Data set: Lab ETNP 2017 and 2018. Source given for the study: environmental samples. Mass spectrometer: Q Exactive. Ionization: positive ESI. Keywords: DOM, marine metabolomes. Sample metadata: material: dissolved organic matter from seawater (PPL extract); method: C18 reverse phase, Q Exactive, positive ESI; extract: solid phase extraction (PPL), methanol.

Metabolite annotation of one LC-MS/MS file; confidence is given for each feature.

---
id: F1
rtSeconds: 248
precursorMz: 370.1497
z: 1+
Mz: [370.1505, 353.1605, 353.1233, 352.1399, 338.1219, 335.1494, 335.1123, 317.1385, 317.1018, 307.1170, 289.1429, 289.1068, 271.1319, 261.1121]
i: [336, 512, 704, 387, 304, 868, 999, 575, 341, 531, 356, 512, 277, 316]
Composition C17H24NO8+; not identified further. Confidence 0.99.
Fragment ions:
  261.1121 = C15H17O4+
  289.1068 = C16H17O5+
  307.1170 = C16H19O6+
  317.1018 = C17H17O6+
  335.1123 = C17H19O7+
  352.1399 = C17H22NO7+
  353.1233 = C17H21O8+
  370.1505 = precursor

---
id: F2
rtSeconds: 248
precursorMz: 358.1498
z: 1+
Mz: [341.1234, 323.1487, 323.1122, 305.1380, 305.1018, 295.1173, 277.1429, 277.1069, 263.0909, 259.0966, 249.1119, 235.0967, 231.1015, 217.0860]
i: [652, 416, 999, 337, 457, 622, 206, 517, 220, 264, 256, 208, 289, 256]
Likely formula C16H20O8 ([M+NH4]+, ion C16H24NO8+). Confidence 0.95.
Fragment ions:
  217.0860 = C13H13O3+
  231.1015 = C14H15O3+
  235.0967 = C13H15O4+
  249.1119 = C14H17O4+
  259.0966 = C15H15O4+
  263.0909 = C14H15O5+
  277.1069 = C15H17O5+
  295.1173 = C15H19O6+
  305.1018 = C16H17O6+
  323.1122 = C16H19O7+
  341.1234 = C16H21O8+

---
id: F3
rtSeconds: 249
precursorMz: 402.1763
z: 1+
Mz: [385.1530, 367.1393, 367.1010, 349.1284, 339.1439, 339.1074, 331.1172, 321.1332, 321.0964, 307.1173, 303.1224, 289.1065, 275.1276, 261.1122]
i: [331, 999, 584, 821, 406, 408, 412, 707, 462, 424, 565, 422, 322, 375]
Likely formula C18H24O9 ([M+NH4]+, ion C18H28NO9+). Confidence 0.98.
Fragment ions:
  261.1122 = C15H17O4+
  275.1276 = C16H19O4+
  289.1065 = C16H17O5+
  303.1224 = C17H19O5+
  307.1173 = C16H19O6+
  321.0964 = C16H17O7+
  321.1332 = C17H21O6+
  331.1172 = C18H19O6+
  339.1074 = C16H19O8+
  339.1439 = C17H23O7+
  349.1284 = C18H21O7+
  367.1393 = C18H23O8+

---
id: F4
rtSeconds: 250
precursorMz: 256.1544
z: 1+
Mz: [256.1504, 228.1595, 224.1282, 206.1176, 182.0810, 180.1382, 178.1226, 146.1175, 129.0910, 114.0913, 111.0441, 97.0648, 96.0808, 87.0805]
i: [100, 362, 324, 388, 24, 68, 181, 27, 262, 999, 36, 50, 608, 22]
Composition C13H22NO4+; not identified further. Confidence 1.00.
Fragment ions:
  96.0808 = C6H10N+
  97.0648 = C6H9O+
  114.0913 = C6H12NO+
  129.0910 = C7H13O2+
  178.1226 = C11H16NO+
  180.1382 = C11H18NO+
  206.1176 = C12H16NO2+
  224.1282 = C12H18NO3+
  228.1595 = C12H22NO3+

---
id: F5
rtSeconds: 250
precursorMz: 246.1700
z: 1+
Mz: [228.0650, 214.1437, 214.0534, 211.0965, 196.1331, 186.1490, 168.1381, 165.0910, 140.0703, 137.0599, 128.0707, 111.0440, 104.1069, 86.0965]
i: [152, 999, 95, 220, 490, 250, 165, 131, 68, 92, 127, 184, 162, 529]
Composition C12H24NO4+; not identified further. Confidence 1.00.
Fragment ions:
  86.0965 = C5H12N+
  104.1069 = C5H14NO+
  111.0440 = C6H7O2+
  128.0707 = C6H10NO2+
  165.0910 = C10H13O2+
  168.1381 = C10H18NO+
  186.1490 = C10H20NO2+
  196.1331 = C11H18NO2+
  214.1437 = C11H20NO3+
